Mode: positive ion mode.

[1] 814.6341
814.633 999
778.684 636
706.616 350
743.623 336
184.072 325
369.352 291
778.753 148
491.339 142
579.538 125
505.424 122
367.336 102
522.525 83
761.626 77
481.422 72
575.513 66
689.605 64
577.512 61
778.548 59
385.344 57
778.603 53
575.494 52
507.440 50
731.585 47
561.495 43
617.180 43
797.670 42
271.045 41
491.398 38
Lipid: PC 38:2 (C46H88NO8P, [M+H]+). tR 9.8 min.
Peak assignments: 814.633 C46H89NO8P+ precursor; 579.538 C37H71O4+; 575.513 C34H72O4P+; 522.525 C34H68NO2+; 507.440 C32H59O4+; 505.424 C32H57O4+; 481.422 C30H57O4+; 385.344 C27H45O+; 369.352 C27H45+; 367.336 C27H43+; 184.072 C5H15NO4P+

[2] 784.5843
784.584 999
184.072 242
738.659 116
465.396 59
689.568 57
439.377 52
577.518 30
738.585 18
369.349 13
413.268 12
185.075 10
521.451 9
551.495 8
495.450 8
Ion C44H83NO8P+, likely [M+H]+ of C44H82NO8P; structure open. tR 9.6 min.
Peak assignments: 784.584 C44H83NO8P+ precursor; 577.518 C37H69O4+; 465.396 C29H53O4+; 439.377 C27H51O4+; 369.349 C27H45+; 184.072 C5H15NO4P+

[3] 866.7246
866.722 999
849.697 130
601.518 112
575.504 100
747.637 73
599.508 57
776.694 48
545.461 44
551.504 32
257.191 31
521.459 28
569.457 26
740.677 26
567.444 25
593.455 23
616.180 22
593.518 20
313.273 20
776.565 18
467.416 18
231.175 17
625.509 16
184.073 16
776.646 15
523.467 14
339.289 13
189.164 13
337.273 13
Ion formula C55H96NO6+; adduct and structure open. Class: Glycerolipids. tR 9.9 min.
Peak assignments: 866.722 C55H96NO6+ precursor; 849.697 C55H93O6+ loss of NH3; 776.694 C52H90NO3+ loss of C3H6O3; 601.518 C39H69O4+; 599.508 C39H67O4+; 593.518 C37H69O5+; 593.455 C39H61O4+; 575.504 C37H67O4+; 569.457 C37H61O4+; 567.444 C37H59O4+; 551.504 C35H67O4+; 523.467 C33H63O4+; 339.289 C21H39O3+; 337.273 C21H37O3+; 313.273 C19H37O3+; 257.191 C18H25O+; 231.175 C16H23O+; 189.164 C14H21+

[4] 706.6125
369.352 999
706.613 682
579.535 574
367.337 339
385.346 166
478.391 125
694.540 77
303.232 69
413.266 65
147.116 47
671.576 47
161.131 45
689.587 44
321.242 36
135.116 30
Ion formula C47H80NO3+; adduct and structure open. Class: Steroids and steroid derivatives. tR 9.8 min.
Peak assignments: 706.613 C47H80NO3+ precursor; 689.587 C47H77O3+ loss of NH3; 671.576 C47H75O2+ loss of H2O + NH3; 385.346 C27H45O+; 369.352 C27H45+; 367.337 C27H43+; 303.232 C20H31O2+; 161.131 C12H17+; 147.116 C11H15+

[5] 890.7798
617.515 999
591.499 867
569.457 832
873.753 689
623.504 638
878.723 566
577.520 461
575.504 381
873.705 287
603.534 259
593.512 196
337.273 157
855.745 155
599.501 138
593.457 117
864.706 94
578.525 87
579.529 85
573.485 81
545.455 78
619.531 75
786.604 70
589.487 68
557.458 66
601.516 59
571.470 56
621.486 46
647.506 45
Ion C55H104NO7+, likely [M+NH4]+ of C55H100O7; structure open. tR 9.7 min.
Peak assignments: 873.753 C55H101O7+ loss of NH3; 855.745 C55H99O6+ loss of H2O + NH3; 619.531 C39H71O5+; 617.515 C39H69O5+; 603.534 C39H71O4+; 601.516 C39H69O4+; 593.512 C37H69O5+; 591.499 C37H67O5+; 589.487 C37H65O5+; 579.529 C37H71O4+; 577.520 C37H69O4+; 575.504 C37H67O4+; 573.485 C37H65O4+; 545.455 C35H61O4+; 337.273 C21H37O3+

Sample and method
Species: Mus musculus
Preparation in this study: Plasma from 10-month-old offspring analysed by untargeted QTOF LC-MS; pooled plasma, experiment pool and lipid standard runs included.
This injection: treatment: maternal Western high-fat diet, no BPA; material: plasma; time: 10 months
Dataset: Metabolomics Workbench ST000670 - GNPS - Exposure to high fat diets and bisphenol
